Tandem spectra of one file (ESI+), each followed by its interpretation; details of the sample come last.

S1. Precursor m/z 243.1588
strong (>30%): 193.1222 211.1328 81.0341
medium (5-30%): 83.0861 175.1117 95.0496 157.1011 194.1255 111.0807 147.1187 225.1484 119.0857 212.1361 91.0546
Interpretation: C13H23O4+; most likely C13H22O4 as [M+H]+. No structure assigned. It comes off at 3.8 min.

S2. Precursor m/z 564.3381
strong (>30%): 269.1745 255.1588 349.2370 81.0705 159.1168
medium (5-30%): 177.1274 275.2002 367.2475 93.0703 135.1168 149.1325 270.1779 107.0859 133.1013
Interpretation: Assigned ions: 275.2002 C18H27O2+, 269.1745 C15H25O4+, 255.1588 C14H23O4+, 177.1274 C12H17O+, 159.1168 C12H15+, 81.0705 C6H9+. C27H50NO11+; most likely C27H46O11 as [M+NH4]+. No structure assigned. It comes off at 3.9 min.

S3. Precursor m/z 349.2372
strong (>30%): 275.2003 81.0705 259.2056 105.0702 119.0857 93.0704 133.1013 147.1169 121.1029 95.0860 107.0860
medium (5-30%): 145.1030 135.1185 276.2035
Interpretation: Composition C21H33O4+; not identified further. It comes off at 4.1 min.
Candidates for C21H34O5 [M+H-H2O]+, with the chance of each: CCC=CCC1C(=O)C=CC1CCCCCCCC(=O)OCC(O)CO, p=0.38; other, p=0.62

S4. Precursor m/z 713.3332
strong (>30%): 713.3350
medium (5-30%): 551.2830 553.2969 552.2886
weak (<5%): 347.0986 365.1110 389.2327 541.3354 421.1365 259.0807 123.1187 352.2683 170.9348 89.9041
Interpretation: C33H54NaO15+; most likely C33H54O15 as [M+Na]+. No structure assigned. It comes off at 4.1 min.

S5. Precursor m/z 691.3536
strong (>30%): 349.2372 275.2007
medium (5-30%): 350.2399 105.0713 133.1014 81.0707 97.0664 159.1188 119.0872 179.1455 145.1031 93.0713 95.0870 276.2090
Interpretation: Composition C33H55O15+; not identified further. Another ion of the same compound would help confirm this. It comes off at 4.1 min.

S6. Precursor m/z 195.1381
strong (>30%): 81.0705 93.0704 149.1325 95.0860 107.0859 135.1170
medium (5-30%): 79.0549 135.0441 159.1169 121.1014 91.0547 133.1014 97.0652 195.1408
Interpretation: Composition C12H19O2+; not identified further. It comes off at 4.1 min.

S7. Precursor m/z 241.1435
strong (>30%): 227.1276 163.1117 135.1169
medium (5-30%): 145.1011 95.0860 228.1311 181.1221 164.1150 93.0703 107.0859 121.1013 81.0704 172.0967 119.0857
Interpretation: Main product ions: 227.1276 C12H19O4+, 163.1117 C11H15O+. C13H21O4+; most likely C13H20O4 as [M+H]+. No structure assigned. It comes off at 4.3 min.

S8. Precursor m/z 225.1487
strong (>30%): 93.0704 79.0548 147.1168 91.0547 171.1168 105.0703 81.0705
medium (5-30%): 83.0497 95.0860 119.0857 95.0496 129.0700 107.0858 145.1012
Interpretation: Composition C13H21O3+; not identified further. It comes off at 4.3 min.

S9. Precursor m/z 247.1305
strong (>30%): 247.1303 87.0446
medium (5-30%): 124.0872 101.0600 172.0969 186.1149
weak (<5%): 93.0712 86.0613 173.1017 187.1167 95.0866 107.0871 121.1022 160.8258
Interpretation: Composition C13H20NaO3+; not identified further. Another ion of the same compound would help confirm this. It comes off at 4.3 min.

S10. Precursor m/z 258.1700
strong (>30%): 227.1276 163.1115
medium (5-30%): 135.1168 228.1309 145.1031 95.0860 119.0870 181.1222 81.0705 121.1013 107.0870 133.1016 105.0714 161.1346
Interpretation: Fragment formulas: 227.1276 C12H19O4+, 163.1115 C11H15O+. C13H24NO4+; most likely C13H20O4 as [M+NH4]+. No structure assigned. It comes off at 4.3 min.

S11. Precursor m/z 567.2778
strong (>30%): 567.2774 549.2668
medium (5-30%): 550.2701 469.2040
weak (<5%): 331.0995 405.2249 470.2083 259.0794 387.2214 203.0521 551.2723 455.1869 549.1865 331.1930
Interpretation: C27H44NaO11+; most likely C27H44O11 as [M+Na]+. No structure assigned. It comes off at 4.4 min.

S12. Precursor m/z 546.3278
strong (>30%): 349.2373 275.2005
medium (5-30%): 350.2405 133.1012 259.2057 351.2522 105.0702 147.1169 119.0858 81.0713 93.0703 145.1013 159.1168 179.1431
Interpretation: Fragments: 349.2373 C21H33O4+, 275.2005 C18H27O2+, 133.1012 C10H13+. C27H48NO10+; most likely C27H44O10 as [M+NH4]+. No structure assigned. It comes off at 4.4 min.

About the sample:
Sample origin: Zea mays
MS platform: Q-Exactive
Method: Q-Exactive LC-MS/MS
Health: healthy
Title: 3D-Maize I
